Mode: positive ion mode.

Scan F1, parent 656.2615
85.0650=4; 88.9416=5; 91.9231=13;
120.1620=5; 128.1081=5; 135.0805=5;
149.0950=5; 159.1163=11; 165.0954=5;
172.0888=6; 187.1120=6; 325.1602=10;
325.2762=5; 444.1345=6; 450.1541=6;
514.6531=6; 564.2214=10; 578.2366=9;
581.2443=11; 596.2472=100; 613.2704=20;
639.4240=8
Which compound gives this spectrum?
No confident match or formula. Elutes at 546 s.

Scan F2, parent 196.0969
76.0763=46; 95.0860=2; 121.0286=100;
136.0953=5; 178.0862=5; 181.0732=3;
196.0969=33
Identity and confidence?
C10H14NO3+; most likely C10H13NO3 as [M+H]+. No structure assigned. Elutes at 544 s.
Assigned peaks: 76.0763: C3H10NO+ | 121.0286: C7H5O2+ loss of C3H9NO | 178.0862: C10H12NO2+ loss of H2O | 196.0969: C10H14NO3+ precursor
Chance of each structure for C10H13NO3 [M+H]+: 2-hydroxy-N-(3-hydroxypropyl)benzamide, O=C(NCCCO)c1ccccc1O (in silico), p=6% | 2-hydroxy-N-[(2R)-1-hydroxypropan-2-yl]benzamide, CC(CO)NC(=O)c1ccccc1O, p=4% | other, p=90%

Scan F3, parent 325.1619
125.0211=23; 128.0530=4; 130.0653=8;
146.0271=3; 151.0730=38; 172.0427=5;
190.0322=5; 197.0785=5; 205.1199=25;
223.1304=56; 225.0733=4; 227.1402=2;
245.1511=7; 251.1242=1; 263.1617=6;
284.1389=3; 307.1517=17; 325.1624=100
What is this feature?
C15H26NaO6+; most likely C15H26O6 as [M+Na]+. No structure assigned. Elutes at 541 s.
Assigned peaks: 125.0211: C4H6NaO3+ | 151.0730: C7H12NaO2+ | 197.0785: C8H14NaO4+ | 205.1199: C11H18NaO2+ | 223.1304: C11H20NaO3+ | 225.0733: C9H14NaO5+ | 245.1511: C14H22NaO2+ loss of CH4O4 | 263.1617: C14H24NaO3+ loss of CH2O3 | 307.1517: C15H24NaO5+ loss of H2O | 325.1624: C15H26NaO6+ precursor

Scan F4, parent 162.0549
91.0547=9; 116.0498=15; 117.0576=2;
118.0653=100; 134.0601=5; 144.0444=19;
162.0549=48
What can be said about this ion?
[M+H]+, C9H7NO2, O=C(O)c1c[nH]c2ccccc12, Indole-3-carboxylic acid [level 2]. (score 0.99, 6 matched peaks). Elutes at 550 s.
Assigned peaks: 91.0547: C7H7+ loss of C2HNO2 | 116.0498: C8H6N+ loss of CH2O2 | 118.0653: C8H8N+ loss of CO2 | 134.0601: C8H8NO+ loss of CO | 144.0444: C9H6NO+ loss of H2O | 162.0549: C9H8NO2+ precursor

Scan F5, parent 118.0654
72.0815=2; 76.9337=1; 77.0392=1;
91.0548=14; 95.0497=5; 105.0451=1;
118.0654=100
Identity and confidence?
Ion formula C8H8N+; adduct and structure open. Elutes at 536 s.
Assigned peaks: 77.0392: C6H5+ loss of C2H3N | 91.0548: C7H7+ loss of HCN | 118.0654: C8H8N+ precursor

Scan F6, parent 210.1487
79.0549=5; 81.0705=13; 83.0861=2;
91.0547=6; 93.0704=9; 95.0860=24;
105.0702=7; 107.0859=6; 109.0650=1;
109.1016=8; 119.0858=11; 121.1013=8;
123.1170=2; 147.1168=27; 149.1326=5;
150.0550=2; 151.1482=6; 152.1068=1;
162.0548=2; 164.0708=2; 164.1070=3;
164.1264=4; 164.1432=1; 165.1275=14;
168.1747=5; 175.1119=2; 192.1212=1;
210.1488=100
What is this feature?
Ion formula C12H20NO2+; adduct and structure open. Elutes at 542 s.
Assigned peaks: 79.0549: C6H7+ | 81.0705: C6H9+ | 83.0861: C6H11+ | 91.0547: C7H7+ | 93.0704: C7H9+ | 95.0860: C7H11+ | 105.0702: C8H9+ | 107.0859: C8H11+ | 109.0650: C7H9O+ | 109.1016: C8H13+ | 119.0858: C9H11+ loss of C3H9NO2 | 121.1013: C9H13+ loss of C3H7NO2 | 123.1170: C9H15+ loss of C3H5NO2 | 147.1168: C11H15+ loss of CH5NO2 | 149.1326: C11H17+ loss of CH3NO2 | 151.1482: C11H19+ loss of CHNO2 | 152.1068: C9H14NO+ loss of C3H6O | 164.1070: C10H14NO+ loss of C2H6O | 164.1432: C11H18N+ loss of CH2O2 | 165.1275: C11H17O+ loss of CH3NO | 175.1119: C12H15O+ loss of H2O + NH3 | 210.1488: C12H20NO2+ precursor

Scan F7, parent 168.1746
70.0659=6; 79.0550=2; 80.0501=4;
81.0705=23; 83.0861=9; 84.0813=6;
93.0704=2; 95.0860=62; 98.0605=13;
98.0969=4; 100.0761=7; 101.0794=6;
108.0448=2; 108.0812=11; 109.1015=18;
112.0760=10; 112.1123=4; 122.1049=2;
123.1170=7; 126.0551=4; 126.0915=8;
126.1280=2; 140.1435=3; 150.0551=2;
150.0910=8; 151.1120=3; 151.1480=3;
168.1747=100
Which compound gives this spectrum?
Ion formula C11H22N+; adduct and structure open. Another ion of the same compound would help confirm this. Elutes at 537 s.
Assigned peaks: 70.0659: C4H8N+ loss of C7H14 | 81.0705: C6H9+ loss of C5H13N | 83.0861: C6H11+ loss of C5H11N | 84.0813: C5H10N+ loss of C6H12 | 95.0860: C7H11+ loss of C4H11N | 98.0969: C6H12N+ loss of C5H10 | 109.1015: C8H13+ loss of C3H9N | 112.1123: C7H14N+ loss of C4H8 | 123.1170: C9H15+ loss of C2H7N | 140.1435: C9H18N+ loss of C2H4 | 151.1480: C11H19+ loss of NH3 | 168.1747: C11H22N+ precursor

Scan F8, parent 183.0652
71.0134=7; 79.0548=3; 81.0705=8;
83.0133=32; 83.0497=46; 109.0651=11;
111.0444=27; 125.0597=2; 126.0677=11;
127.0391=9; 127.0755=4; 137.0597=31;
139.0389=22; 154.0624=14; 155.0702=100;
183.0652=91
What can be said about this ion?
C9H11O4+; most likely C9H10O4 as [M+H]+. No structure assigned. Elutes at 550 s.
Assigned peaks: 71.0134: C3H3O2+ | 81.0705: C6H9+ | 83.0133: C4H3O2+ | 83.0497: C5H7O+ | 109.0651: C7H9O+ loss of C2H2O3 | 111.0444: C6H7O2+ loss of C3H4O2 | 127.0391: C6H7O3+ loss of C3H4O | 127.0755: C7H11O2+ loss of C2O2 | 137.0597: C8H9O2+ loss of CH2O2 | 139.0389: C7H7O3+ loss of C2H4O | 154.0624: C8H10O3+• | 155.0702: C8H11O3+ loss of CO | 183.0652: C9H11O4+ precursor

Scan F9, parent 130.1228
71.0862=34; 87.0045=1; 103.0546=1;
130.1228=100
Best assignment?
Ion formula C7H16NO+; adduct and structure open. Elutes at 541 s.
Assigned peaks: 71.0862: C5H11+ loss of C2H5NO | 130.1228: C7H16NO+ precursor

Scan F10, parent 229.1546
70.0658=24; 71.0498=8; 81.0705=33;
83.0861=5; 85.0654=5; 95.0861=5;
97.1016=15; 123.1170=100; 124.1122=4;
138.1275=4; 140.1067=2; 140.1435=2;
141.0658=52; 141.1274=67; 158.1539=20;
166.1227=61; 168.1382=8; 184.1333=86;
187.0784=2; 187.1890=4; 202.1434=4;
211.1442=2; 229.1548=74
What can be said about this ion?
Best ion formula, uncertain: C11H21N2O3+. Elutes at 548 s.
Assigned peaks: 70.0658: C4H8N+ | 71.0498: C4H7O+ | 81.0705: C6H9+ | 83.0861: C6H11+ | 85.0654: C5H9O+ | 95.0861: C7H11+ | 97.1016: C7H13+ | 123.1170: C9H15+ | 141.0658: C6H9N2O2+ loss of C5H12O | 141.1274: C9H17O+ loss of C2H4N2O2 | 158.1539: C9H20NO+ loss of C2HNO2 | 166.1227: C10H16NO+ loss of CH5NO2 | 168.1382: C10H18NO+ loss of CH3NO2 | 184.1333: C10H18NO2+ loss of CH3NO | 229.1548: C11H21N2O3+ precursor

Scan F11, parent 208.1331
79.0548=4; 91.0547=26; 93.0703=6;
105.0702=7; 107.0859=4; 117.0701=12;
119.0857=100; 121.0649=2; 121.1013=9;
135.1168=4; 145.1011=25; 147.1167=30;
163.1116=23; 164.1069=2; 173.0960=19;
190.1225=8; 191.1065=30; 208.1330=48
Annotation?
Ion formula C12H18NO2+; adduct and structure open. Elutes at 543 s.
Assigned peaks: 91.0547: C7H7+ | 93.0703: C7H9+ | 105.0702: C8H9+ | 117.0701: C9H9+ loss of C3H9NO2 | 119.0857: C9H11+ loss of C3H7NO2 | 121.1013: C9H13+ loss of C3H5NO2 | 135.1168: C10H15+ loss of C2H3NO2 | 145.1011: C11H13+ loss of CH5NO2 | 147.1167: C11H15+ loss of CH3NO2 | 163.1116: C11H15O+ loss of CH3NO | 173.0960: C12H13O+ loss of H2O + NH3 | 190.1225: C12H16NO+ loss of H2O | 191.1065: C12H15O2+ loss of NH3 | 208.1330: C12H18NO2+ precursor

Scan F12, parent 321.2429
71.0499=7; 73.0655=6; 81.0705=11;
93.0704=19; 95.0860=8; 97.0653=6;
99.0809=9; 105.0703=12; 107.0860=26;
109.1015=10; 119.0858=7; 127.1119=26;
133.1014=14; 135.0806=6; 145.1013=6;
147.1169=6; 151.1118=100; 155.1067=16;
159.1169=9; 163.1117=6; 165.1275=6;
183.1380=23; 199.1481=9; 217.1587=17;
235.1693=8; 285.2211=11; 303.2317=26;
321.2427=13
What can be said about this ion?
Ion formula C20H33O3+; adduct and structure open. Elutes at 555 s.
Assigned peaks: 71.0499: C4H7O+ | 73.0655: C4H9O+ | 81.0705: C6H9+ | 93.0704: C7H9+ | 95.0860: C7H11+ | 97.0653: C6H9O+ | 99.0809: C6H11O+ | 105.0703: C8H9+ | 107.0860: C8H11+ | 109.1015: C8H13+ | 119.0858: C9H11+ | 127.1119: C8H15O+ | 133.1014: C10H13+ | 135.0806: C9H11O+ | 145.1013: C11H13+ | 147.1169: C11H15+ | 151.1118: C10H15O+ | 155.1067: C9H15O2+ | 159.1169: C12H15+ | 163.1117: C11H15O+ | 165.1275: C11H17O+ | 183.1380: C11H19O2+ | 217.1587: C15H21O+ | 235.1693: C15H23O2+ loss of C5H10O | 285.2211: C20H29O+ loss of 2 H2O | 303.2317: C20H31O2+ loss of H2O | 321.2427: C20H33O3+ precursor

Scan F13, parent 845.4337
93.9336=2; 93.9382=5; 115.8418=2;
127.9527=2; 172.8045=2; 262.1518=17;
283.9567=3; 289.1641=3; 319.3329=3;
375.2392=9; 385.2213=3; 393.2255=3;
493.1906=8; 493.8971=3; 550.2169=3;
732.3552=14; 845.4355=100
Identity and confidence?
Not annotated. Elutes at 545 s.

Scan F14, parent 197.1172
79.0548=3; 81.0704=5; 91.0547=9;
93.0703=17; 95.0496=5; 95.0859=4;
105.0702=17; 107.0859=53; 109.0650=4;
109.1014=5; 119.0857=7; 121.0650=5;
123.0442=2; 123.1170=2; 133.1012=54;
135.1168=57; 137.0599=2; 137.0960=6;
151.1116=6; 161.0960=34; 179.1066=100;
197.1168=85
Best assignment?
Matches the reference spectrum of Loliolide. Formula C11H16O3, ion [M+H]+, structure CC1(C)CC(O)CC2(C)OC(=O)C=C12. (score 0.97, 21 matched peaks). Elutes at 545 s.
Assigned peaks: 79.0548: C6H7+ | 81.0704: C6H9+ | 91.0547: C7H7+ | 93.0703: C7H9+ | 95.0496: C6H7O+ | 95.0859: C7H11+ | 105.0702: C8H9+ loss of C3H8O3 | 107.0859: C8H11+ loss of C3H6O3 | 109.0650: C7H9O+ loss of C4H8O2 | 109.1014: C8H13+ loss of C3H4O3 | 119.0857: C9H11+ loss of C2H6O3 | 121.0650: C8H9O+ loss of C3H8O2 | 123.0442: C7H7O2+ loss of C4H10O | 123.1170: C9H15+ loss of C2H2O3 | 133.1012: C10H13+ loss of CH2O2 + H2O | 135.1168: C10H15+ loss of CH2O3 | 137.0599: C8H9O2+ loss of C3H8O | 137.0960: C9H13O+ loss of C2H4O2 | 151.1116: C10H15O+ loss of CH2O2 | 161.0960: C11H13O+ loss of 2 H2O | 179.1066: C11H15O2+ loss of H2O | 197.1168: C11H17O3+ precursor

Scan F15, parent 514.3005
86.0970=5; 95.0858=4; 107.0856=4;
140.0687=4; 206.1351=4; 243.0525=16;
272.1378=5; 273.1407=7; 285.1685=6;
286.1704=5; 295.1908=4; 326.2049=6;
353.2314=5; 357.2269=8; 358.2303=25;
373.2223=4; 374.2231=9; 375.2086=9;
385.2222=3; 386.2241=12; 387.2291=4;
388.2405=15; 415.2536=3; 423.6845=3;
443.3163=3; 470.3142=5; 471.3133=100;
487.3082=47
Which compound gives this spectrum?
Unknown. Elutes at 557 s.

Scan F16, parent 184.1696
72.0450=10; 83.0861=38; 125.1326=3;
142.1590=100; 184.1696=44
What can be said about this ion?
Ion formula C11H22NO+; adduct and structure open. Elutes at 539 s.
Assigned peaks: 72.0450: C3H6NO+ | 83.0861: C6H11+ | 142.1590: C9H20N+ loss of C2H2O | 184.1696: C11H22NO+ precursor

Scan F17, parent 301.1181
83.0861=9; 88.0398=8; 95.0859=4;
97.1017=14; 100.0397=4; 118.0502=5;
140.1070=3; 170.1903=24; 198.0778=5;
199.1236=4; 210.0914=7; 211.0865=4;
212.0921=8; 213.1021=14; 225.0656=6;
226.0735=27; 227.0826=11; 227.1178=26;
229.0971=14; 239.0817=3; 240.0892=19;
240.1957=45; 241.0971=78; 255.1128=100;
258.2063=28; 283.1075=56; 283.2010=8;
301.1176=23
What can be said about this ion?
C16H17N2O4+; most likely C16H16N2O4 as [M+H]+. No structure assigned. Elutes at 554 s.
Assigned peaks: 83.0861: C6H11+ | 88.0398: C3H6NO2+ | 95.0859: C7H11+ | 100.0397: C4H6NO2+ | 118.0502: C4H8NO3+ | 199.1236: C13H15N2+ | 210.0914: C14H12NO+ loss of C2H5NO3 | 212.0921: C10H14NO4+ loss of C6H3N | 213.1021: C13H13N2O+ loss of C3H4O3 | 225.0656: C13H9N2O2+ loss of C3H8O2 | 226.0735: C13H10N2O2+• | 227.0826: C13H11N2O2+ loss of C3H6O2 | 227.1178: C14H15N2O+ loss of C2H2O3 | 229.0971: C13H13N2O2+ loss of C3H4O2 | 240.0892: C14H12N2O2+• | 241.0971: C14H13N2O2+ loss of C2H4O2 | 255.1128: C15H15N2O2+ loss of CH2O2 | 283.1075: C16H15N2O3+ loss of H2O | 301.1176: C16H17N2O4+ precursor
Chance of each structure for C16H16N2O4 [M+H]+: C=CC1=C(C)C(=CC2=NC(=O)C(CCC(=O)O)=C2C)NC1=O, p=15% | other, p=85%

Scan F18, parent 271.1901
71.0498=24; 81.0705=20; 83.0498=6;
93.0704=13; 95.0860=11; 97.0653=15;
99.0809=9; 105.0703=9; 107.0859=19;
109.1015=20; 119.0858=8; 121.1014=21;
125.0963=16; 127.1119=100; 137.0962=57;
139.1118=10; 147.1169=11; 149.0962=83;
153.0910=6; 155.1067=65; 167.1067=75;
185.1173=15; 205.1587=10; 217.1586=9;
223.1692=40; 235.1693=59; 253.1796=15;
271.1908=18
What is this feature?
C15H27O4+; most likely C15H26O4 as [M+H]+. No structure assigned. Elutes at 536 s.
Assigned peaks: 71.0498: C4H7O+ | 81.0705: C6H9+ | 83.0498: C5H7O+ | 93.0704: C7H9+ | 95.0860: C7H11+ | 97.0653: C6H9O+ | 99.0809: C6H11O+ | 105.0703: C8H9+ | 107.0859: C8H11+ | 109.1015: C8H13+ | 119.0858: C9H11+ | 121.1014: C9H13+ | 125.0963: C8H13O+ | 127.1119: C8H15O+ | 137.0962: C9H13O+ | 139.1118: C9H15O+ | 147.1169: C11H15+ | 149.0962: C10H13O+ | 153.0910: C9H13O2+ | 155.1067: C9H15O2+ | 167.1067: C10H15O2+ | 185.1173: C10H17O3+ loss of C5H10O | 205.1587: C14H21O+ loss of CH6O3 | 217.1586: C15H21O+ loss of 3 H2O | 223.1692: C14H23O2+ loss of CH4O2 | 235.1693: C15H23O2+ loss of 2 H2O | 253.1796: C15H25O3+ loss of H2O | 271.1908: C15H27O4+ precursor

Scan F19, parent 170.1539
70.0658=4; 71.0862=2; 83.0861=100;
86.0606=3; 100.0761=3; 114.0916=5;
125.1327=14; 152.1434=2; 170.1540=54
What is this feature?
Ion formula C10H20NO+; adduct and structure open. Elutes at 535 s.
Assigned peaks: 83.0861: C6H11+ loss of C4H9NO | 114.0916: C6H12NO+ loss of C4H8 | 125.1327: C9H17+ loss of CH3NO | 170.1540: C10H20NO+ precursor

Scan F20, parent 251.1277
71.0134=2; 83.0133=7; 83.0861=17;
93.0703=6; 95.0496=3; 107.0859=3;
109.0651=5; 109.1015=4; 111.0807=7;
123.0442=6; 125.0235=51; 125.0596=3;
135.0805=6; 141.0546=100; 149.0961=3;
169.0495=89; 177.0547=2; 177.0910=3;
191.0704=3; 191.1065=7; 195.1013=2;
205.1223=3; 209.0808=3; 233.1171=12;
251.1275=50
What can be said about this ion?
C14H19O4+; most likely C14H18O4 as [M+H]+. No structure assigned. Elutes at 540 s.
Assigned peaks: 83.0133: C4H3O2+ | 83.0861: C6H11+ | 93.0703: C7H9+ | 109.0651: C7H9O+ | 109.1015: C8H13+ | 111.0807: C7H11O+ | 123.0442: C7H7O2+ | 125.0235: C6H5O3+ | 135.0805: C9H11O+ | 141.0546: C7H9O3+ | 169.0495: C8H9O4+ loss of C6H10 | 191.1065: C12H15O2+ loss of C2H4O2 | 233.1171: C14H17O3+ loss of H2O | 251.1275: C14H19O4+ precursor

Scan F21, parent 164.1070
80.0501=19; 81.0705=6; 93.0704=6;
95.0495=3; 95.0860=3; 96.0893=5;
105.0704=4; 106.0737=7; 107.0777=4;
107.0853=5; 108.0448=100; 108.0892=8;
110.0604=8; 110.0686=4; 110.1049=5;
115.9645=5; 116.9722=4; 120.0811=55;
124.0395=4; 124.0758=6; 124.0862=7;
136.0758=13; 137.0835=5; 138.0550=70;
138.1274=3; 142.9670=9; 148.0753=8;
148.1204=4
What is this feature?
Ion formula C10H14NO+; adduct and structure open. Elutes at 556 s.
Assigned peaks: 80.0501: C5H6N+ loss of C5H8O | 81.0705: C6H9+ loss of C4H5NO | 93.0704: C7H9+ loss of C3H5NO | 105.0704: C8H9+ loss of C2H5NO | 107.0853: C8H11+ loss of C2H3NO | 108.0448: C6H6NO+ loss of C4H8 | 110.0604: C6H8NO+ loss of C4H6 | 120.0811: C8H10N+ loss of C2H4O | 124.0758: C7H10NO+ loss of C3H4 | 136.0758: C8H10NO+ loss of C2H4 | 148.0753: C9H10NO+ loss of CH4

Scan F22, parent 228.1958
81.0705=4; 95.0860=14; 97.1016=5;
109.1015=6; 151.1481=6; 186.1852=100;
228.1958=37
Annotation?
C13H26NO2+; most likely C13H25NO2 as [M+H]+. No structure assigned. Elutes at 534 s.
Assigned peaks: 81.0705: C6H9+ | 95.0860: C7H11+ | 97.1016: C7H13+ | 109.1015: C8H13+ | 151.1481: C11H19+ loss of C2H7NO2 | 186.1852: C11H24NO+ loss of C2H2O | 228.1958: C13H26NO2+ precursor
Chance of each structure for C13H25NO2 [M+H]+: N-(9-methyl-8-oxodecyl)acetamide, CC(=O)NCCCCCCCC(=O)C(C)C, p=14% | N-(10-oxoundecyl)acetamide, CC(=O)CCCCCCCCCNC(C)=O, p=13% | CCCC(O)CC1CCCC(CC(C)=O)N1, p=12% | N-(8-oxoundecyl)acetamide, CCCC(=O)CCCCCCCNC(C)=O, p=4% | other, p=57%

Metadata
Sample origin: Streptomyces scabiei
Acquired on: Q Exactive
Genotype: wild type
Medium: modified YMS agar
Extract: ethyl acetate
Strain: 87.22
Data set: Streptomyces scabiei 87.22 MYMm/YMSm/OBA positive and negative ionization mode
